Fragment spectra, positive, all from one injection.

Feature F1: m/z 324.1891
324.1894 (999, precursor), 211.1053 (459, C8H16N2NaO3+), 154.0840 (103, C6H13NNaO2+), 98.0213 (15), 275.1198 (13), 165.1004 (12), 296.1594 (10), 265.0880 (10)
Which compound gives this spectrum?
C14H27N3NaO4+; most likely C14H27N3O4 as [M+Na]+. No structure assigned. Retention 134 s.

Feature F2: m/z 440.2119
337.1868 (999, C16H25N4O4+), 169.1335 (723, C9H17N2O+), 266.1133 (609, C12H16N3O4+), 272.1608 (139, C12H22N3O4+), 173.0919 (130, C7H13N2O3+), 365.1825 (123, C17H25N4O5+ (C2H5NO2 lost)), 127.0865 (100, C6H11N2O+), 183.0766 (98, C8H11N2O3+), 155.0816 (97, C7H11N2O2+), 197.1283 (84, C10H17N2O2+), 238.1189 (56, C11H16N3O3+), 270.1441 (44, C12H20N3O4+), 169.0609 (43, C7H9N2O3+), 141.0662 (27), 84.0448 (24), 215.1398 (24), 440.2070 (23)
Which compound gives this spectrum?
C19H30N5O7+; most likely C19H29N5O7 as [M+H]+. No structure assigned. Class: Polypeptides. Retention 93 s.
Chance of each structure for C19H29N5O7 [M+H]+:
  CC(C)C(NC(=O)C1CCCN1C(=O)CNC(=O)C1CCC(=O)N1)C(=O)NCC(=O)O (in silico), p=0.22
  other, p=0.78

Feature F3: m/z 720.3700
720.3668 (999, precursor), 127.0866 (903, C6H11N2O+), 155.0815 (872, C7H11N2O2+), 187.1076 (304, C8H15N2O3+), 412.2193 (242), 566.2930 (227, C25H40N7O8+), 534.2668 (215, C24H36N7O7+), 252.1342 (213, C12H18N3O3+), 477.2455 (210), 244.1290 (188, C10H18N3O4+), 380.1938 (139), 226.1186 (132, C10H16N3O3+), 309.1557 (109, C14H21N4O4+), 212.1034 (103, C9H14N3O3+), 234.1236 (100, C12H16N3O2+), 141.1020 (80, C7H13N2O+), 169.0971 (79, C8H13N2O2+), 323.1709 (78), 167.0817 (67, C8H11N2O2+), 283.1385 (65, C11H23O8+), 325.1497 (62), 295.1768 (62, C14H23N4O3+), 139.0865 (56, C7H11N2O+), 181.0976 (48, C9H13N2O2+), 153.1020 (48, C8H13N2O+), 238.1185 (46, C11H16N3O3+), 115.0868 (43, C5H11N2O+), 335.1709 (43)
Best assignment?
C32H50N9O10+; most likely C32H49N9O10 as [M+H]+. No structure assigned. Class: Polypeptides. Retention 96 s.
Chance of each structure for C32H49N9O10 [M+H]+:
  CC(NC(=O)C1CCCN1C(=O)CNC(=O)C(C)NC(=O)C1CCCN1C(=O)CNC(=O)C1CCCN1C(=O)C1CCCN1C(=O)CN)C(=O)O (in silico), p=0.17
  other, p=0.83

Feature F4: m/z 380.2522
380.2520 (999, precursor), 267.1679 (352, C12H24N2NaO3+), 154.0839 (166, C6H13NNaO2+), 164.0682 (65, C7H11NNaO2+), 86.0964 (56, C5H12N+), 87.0999 (21), 186.1673 (18), 185.1651 (16, C10H21N2O+), 187.1707 (15), 133.8914 (11), 187.1399 (10), 132.1508 (9)
Best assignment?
C18H35N3NaO4+; most likely C18H35N3O4 as [M+Na]+. No structure assigned. Retention 152 s.
Chance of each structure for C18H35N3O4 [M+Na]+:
  Leu-Ile-Ile, CCC(C)C(NC(=O)C(NC(=O)C(N)CC(C)C)C(C)CC)C(=O)O, p=0.04
  Leu-Leu-Ile, CCC(C)C(NC(=O)C(CC(C)C)NC(=O)C(N)CC(C)C)C(=O)O, p=0.04
  Leu-leu-leu, CC(C)CC(N)C(=O)NC(CC(C)C)C(=O)NC(CC(C)C)C(=O)O, p=0.04
  Ile-Leu-Ile, CCC(C)C(N)C(=O)NC(CC(C)C)C(=O)NC(C(=O)O)C(C)CC, p=0.03
  other, p=0.85

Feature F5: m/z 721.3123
260.1239 (999, C10H18N3O5+), 86.0601 (661, C4H8NO+), 171.0764 (598, C7H11N2O3+), 517.2252 (427, C20H33N6O10+), 258.1083 (290, C10H16N3O5+), 143.0815 (232, C6H11N2O2+), 240.0978 (189, C10H14N3O4+), 462.1991 (118, C21H28N5O7+), 120.0808 (106, C8H10N+), 434.2034 (97), 188.1031 (94, C7H14N3O3+), 329.1453 (90), 177.1021 (89, C10H13N2O+), 347.1559 (88), 189.0869 (74, C7H13N2O4+), 147.0764 (56, C5H11N2O3+), 230.1131 (53, C9H16N3O4+), 201.0866 (50, C8H13N2O4+), 173.0919 (49, C7H13N2O3+), 155.0815 (46, C7H11N2O2+), 499.2135 (45, C20H31N6O9+), 127.0866 (33), 444.1885 (29), 145.0609 (29), 315.1296 (28), 183.0766 (22), 297.1198 (21)
Which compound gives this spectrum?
C31H45N8O12+; most likely C31H44N8O12 as [M+H]+. No structure assigned. Class: Carboxylic acids and derivatives. Retention 99 s.

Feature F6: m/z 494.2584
494.2584 (999, precursor), 381.1744 (947, C15H26N4NaO6+), 324.1526 (100), 211.0688 (36)
Which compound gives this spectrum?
C21H37N5NaO7+; most likely C21H37N5O7 as [M+Na]+. No structure assigned. Retention 144 s.

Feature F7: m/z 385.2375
131.0856 (999, C10H11+), 97.1013 (697, C7H13+), 117.0698 (662, C9H9+), 129.0701 (479, C10H9+), 167.0855 (460, C13H11+), 169.1012 (400, C13H13+), 157.1010 (400, C12H13+), 81.0701 (378, C6H9+), 207.1170 (361, C16H15+), 123.0444 (327, C7H7O2+), 155.0852 (300, C12H11+), 171.1170 (271, C13H15+), 181.1012 (267, C14H13+), 143.0854 (264, C11H11+), 145.1008 (241, C11H13+), 95.0492 (235, C6H7O+), 227.1791 (230, C17H23+), 79.0546 (211, C6H7+), 91.0543 (209, C7H7+), 119.0857 (209, C9H11+), 93.0700 (202, C7H9+), 125.0962 (184, C8H13O+), 95.0856 (175, C7H11+), 105.0701 (167, C8H9+), 141.0701 (166, C11H9+), 145.0650 (162, C10H9O+), 197.1324 (161, C15H17+), 225.1279 (160, C16H17O+)
Which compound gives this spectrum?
Composition C24H33O4+; not identified further. Retention 261 s.

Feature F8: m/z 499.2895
499.2890 (999, precursor), 352.2209 (482, C16H31N3NaO4+), 253.1521 (233, C11H22N2NaO3+), 306.2154 (130, C15H29N3NaO2+), 140.0683 (73, C5H11NNaO2+), 334.2092 (47, C16H29N3NaO3+), 150.0526 (44, C6H9NNaO2+), 320.9537 (12), 400.2212 (11), 316.9802 (11), 186.0688 (11), 119.0204 (10)
Which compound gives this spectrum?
C25H40N4NaO5+; most likely C25H40N4O5 as [M+Na]+. No structure assigned. Class: Polypeptides. This ion alone may not settle the call. Retention 169 s.

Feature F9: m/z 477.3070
86.0965 (999, C5H12N+), 185.1648 (976, C10H21N2O+), 213.1597 (858, C11H21N2O2+), 265.1544 (773, C14H21N2O3+), 166.0863 (309, C9H12NO2+), 312.2284 (116, C16H30N3O3+), 120.0809 (114, C8H10N+), 171.1493 (93, C9H19N2O+), 477.3052 (67, precursor), 199.1439 (54, C10H19N2O2+), 219.1493 (50, C13H19N2O+), 267.2070 (26)
Annotation?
C25H41N4O5+; most likely C25H40N4O5 as [M+H]+. No structure assigned. Class: Polypeptides. Retention 169 s.
Chance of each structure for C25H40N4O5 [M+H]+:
  CC(C)CC(N)C(=O)NC(C(=O)NC(C(=O)NC(Cc1ccccc1)C(=O)O)C(C)C)C(C)C (in silico), p=0.11
  CCC(C)C(N)C(=O)NC(C(=O)NC(C(=O)NC(Cc1ccccc1)C(=O)O)C(C)C)C(C)C (in silico), p=0.07
  other, p=0.82

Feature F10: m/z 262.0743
170.0811 (999, C8H12NO3+ (C2H4O2S lost)), 216.0690 (449, C9H14NO3S+ (CH2O2 lost)), 202.0530 (274, C8H12NO3S+ (C2H4O2 lost)), 262.0738 (170, precursor), 174.0585 (165, C7H12NO2S+ (C3H4O3 lost)), 90.9767 (139), 156.0476 (45, C7H10NOS+), 175.0299 (44), 218.0481 (40, C8H12NO4S+ (C2H4O lost)), 130.0320 (34), 184.0428 (33), 102.0372 (32), 98.0602 (32)
Annotation?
Best ion formula, uncertain: C10H16NO5S+. Retention 163 s.

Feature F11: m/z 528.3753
86.0965 (999, C5H12N+), 227.1754 (945, C12H23N2O2+), 199.1804 (722, C11H23N2O+), 326.2433 (394, C17H32N3O3+), 185.1647 (356, C10H21N2O+), 213.1597 (287, C11H21N2O2+), 203.1393 (121, C9H19N2O3+), 302.2068 (113, C14H28N3O4+), 439.3281 (56, C23H43N4O4+ (C3H7NO2 lost)), 288.1545 (49, C12H22N3O5+), 86.0603 (45, C4H8NO+), 281.2220 (44, C16H29N2O2+), 411.3342 (43)
What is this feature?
C26H50N5O6+; most likely C26H49N5O6 as [M+H]+. No structure assigned. Retention 160 s.

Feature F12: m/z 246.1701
106.0499 (999, C3H8NO3+), 123.1168 (343, C9H15+), 81.0700 (225, C6H9+), 88.0394 (131, C3H6NO2+), 246.1697 (36, precursor), 228.1593 (25)
What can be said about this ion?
Composition C12H24NO4+; not identified further. Class: Carboxylic acids and derivatives. Retention 212 s.

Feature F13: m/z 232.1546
106.0499 (999, C3H8NO3+), 88.0394 (138, C3H6NO2+), 127.1116 (132, C8H15O+), 109.1012 (41, C8H13+), 214.1437 (30)
What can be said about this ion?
Composition C11H22NO4+; not identified further. Class: Carboxylic acids and derivatives. Retention 191 s.

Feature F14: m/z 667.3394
511.2510 (999, C22H35N6O8+), 357.1769 (902), 155.0815 (556, C7H11N2O2+), 260.1239 (555, C10H18N3O5+), 127.0866 (221, C6H11N2O+), 171.0764 (168, C7H11N2O3+), 86.0601 (135, C4H8NO+), 252.1341 (76, C12H18N3O3+), 341.1821 (70), 414.1978 (65, C17H28N5O7+), 268.1292 (59, C12H18N3O4+), 667.3482 (54, precursor), 244.1297 (49), 129.1023 (41, C6H13N2O+), 143.0816 (39), 211.1075 (39), 286.1394 (38), 365.1813 (37), 309.1560 (28), 142.0495 (25), 147.0762 (24), 325.1503 (24), 114.0549 (22), 422.2024 (22)
Annotation?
C29H47N8O10+; most likely C29H46N8O10 as [M+H]+. No structure assigned. Class: Polypeptides. Retention 103 s.
Chance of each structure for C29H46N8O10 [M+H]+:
  CC(NC(=O)CNC(=O)C1CC(O)CN1C(=O)C1CCCN1C(=O)CNC(=O)C1CCCN1C(=O)C(NC(=O)CN)C(C)C)C(=O)O (in silico), p=0.15
  other, p=0.85

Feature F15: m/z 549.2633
549.2642 (999, precursor), 478.2270 (390, C20H33N5NaO7+ (C3H5NO lost)), 381.1748 (111, C15H26N4NaO6+), 308.1213 (39), 335.1683 (37), 86.0602 (29, C4H8NO+), 379.1577 (25), 189.0863 (19), 171.0761 (14), 286.1389 (13), 211.0699 (13), 324.1523 (10), 143.0812 (9), 460.2138 (9)
Best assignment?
C23H38N6NaO8+; most likely C23H38N6O8 as [M+Na]+. No structure assigned. This ion alone may not settle the call. Retention 100 s.

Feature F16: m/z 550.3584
550.3572 (999, precursor), 479.3200 (262, C23H44N4NaO5+ (C3H5NO lost)), 366.2360 (197), 433.3146 (102, C22H42N4NaO3+), 451.1808 (30), 91.9109 (26), 320.2304 (22), 267.1667 (17, C9H23N4O5+), 86.0965 (17, C5H12N+), 387.0201 (15), 347.2450 (15, C19H31N4O2+), 211.8571 (15), 203.9933 (12)
Identity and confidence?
C26H49N5NaO6+; most likely C26H49N5O6 as [M+Na]+. No structure assigned. This ion alone may not settle the call. Retention 160 s.

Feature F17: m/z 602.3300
398.2400 (999, C18H32N5O5+), 602.3280 (985, precursor), 244.1656 (634, C11H22N3O3+), 301.1864 (411, C13H25N4O4+), 155.0815 (327, C7H11N2O2+), 129.1023 (264, C6H13N2O+), 226.1551 (252, C11H20N3O2+), 127.0866 (212, C6H11N2O+), 302.1713 (208, C13H24N3O5+), 147.1127 (196, C6H15N2O2+), 120.0808 (181, C8H10N+), 84.0809 (156, C5H10N+), 177.1022 (153, C10H13N2O+), 171.0766 (96, C7H11N2O3+), 130.0862 (87, C6H12NO2+), 86.0601 (87, C4H8NO+), 143.0815 (79, C6H11N2O2+), 380.2297 (76, C18H30N5O4+), 545.2645 (64), 305.1575 (56, C10H21N6O5+), 283.1755 (55), 270.1450 (51, C12H20N3O4+), 446.2030 (47, C21H28N5O6+), 173.0921 (45, C7H13N2O3+), 361.1730 (43, C14H25N4O7+), 115.0867 (41, C5H11N2O+), 86.0966 (40), 101.1075 (38)
Identity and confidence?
C29H44N7O7+; most likely C29H43N7O7 as [M+H]+. No structure assigned. Class: Polypeptides. Retention 102 s.
Chance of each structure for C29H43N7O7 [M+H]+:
  NCCCCC(NC(=O)C1CCCN1C(=O)CNC(=O)C1CCCN1C(=O)C(Cc1ccccc1)NC(=O)CN)C(=O)O (in silico), p=0.22
  other, p=0.78

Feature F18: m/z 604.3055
604.3065 (999, precursor), 491.2223 (427, C20H32N6NaO7+), 394.1698 (121, C15H25N5NaO6+), 348.1645 (59), 291.1426 (54), 363.1654 (26), 490.2397 (18), 266.1111 (15), 376.1595 (14), 337.1488 (13), 476.2472 (11), 420.1858 (10), 447.2312 (9), 127.0863 (9)
Best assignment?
C26H43N7NaO8+; most likely C26H43N7O8 as [M+Na]+. No structure assigned. Class: Polypeptides. Retention 120 s.

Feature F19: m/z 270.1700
121.0647 (999, C8H9O+), 138.0912 (308, C8H12NO+), 252.1593 (154, C14H22NO3+ (H2O lost)), 234.1488 (61, C14H20NO2+ (2 H2O lost)), 164.0705 (49), 93.0700 (36), 114.0915 (26), 91.0542 (24)
Best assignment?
C14H24NO4+; most likely C14H23NO4 as [M+H]+. No structure assigned. Retention 184 s.

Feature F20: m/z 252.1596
121.0648 (999, C8H9O+), 138.0913 (315, C8H12NO+), 252.1594 (216, precursor), 80.9481 (71), 93.0701 (55, C7H9+), 234.1487 (54, C14H20NO2+ (H2O lost)), 164.0707 (45, C9H10NO2+ (C5H12O lost)), 114.0914 (26, C6H12NO+)
What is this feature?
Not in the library, but it fragments like 3-hydroxypentanoyl tyramine (CCC(O)CC(=O)NCCc1ccc(O)cc1) offset by +14.0157 = +CH2. Formula C14H21NO3, [M+H]+. Likely change: one more CH2 (methylated form or homolog). Possibly an in-source product of F19. Retention 184 s.

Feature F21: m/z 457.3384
86.0965 (999, C5H12N+), 199.1804 (639, C11H23N2O+), 227.1755 (477, C12H23N2O2+), 231.1704 (389, C11H23N2O3+), 185.1648 (152, C10H21N2O+), 213.1597 (103, C11H21N2O2+), 326.2433 (87, C17H32N3O3+), 245.1859 (51, C12H25N2O3+), 132.1019 (36)
Identity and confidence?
C23H45N4O5+; most likely C23H44N4O5 as [M+H]+. No structure assigned. Retention 170 s.

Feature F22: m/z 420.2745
131.0855 (999, C10H11+), 117.0698 (724, C9H9+), 169.1011 (660, C13H13+), 129.0698 (623, C10H9+), 157.1013 (491, C12H13+), 155.0853 (472, C12H11+), 207.1171 (472, C16H15+), 97.1011 (460, C7H13+), 167.0857 (440, C13H11+), 93.0700 (406, C7H9+), 79.0543 (391, C6H7+), 81.0702 (370, C6H9+), 91.0542 (364, C7H7+), 181.1012 (355, C14H13+), 171.1167 (353, C13H15+), 145.1009 (335, C11H13+), 183.1167 (316, C14H15+), 197.1324 (304, C15H17+), 95.0855 (303, C7H11+), 143.0855 (300, C11H11+), 123.0440 (299, C7H7O2+), 349.2166 (291, C24H29O2+ (H9NO3 lost)), 185.1330 (250, C14H17+), 105.0701 (249, C8H9+), 195.1177 (248, C15H15+), 121.1009 (238, C9H13+), 133.1009 (236, C10H13+), 227.1783 (232)
What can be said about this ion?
Composition C24H38NO5+; not identified further. Retention 261 s.

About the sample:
Species: Bacillus
MS platform: Q Exactive
Preparation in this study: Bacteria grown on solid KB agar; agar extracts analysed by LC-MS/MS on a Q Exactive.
Strain: FZB42
Time: 48 h
Title: Pseud Bac interaction
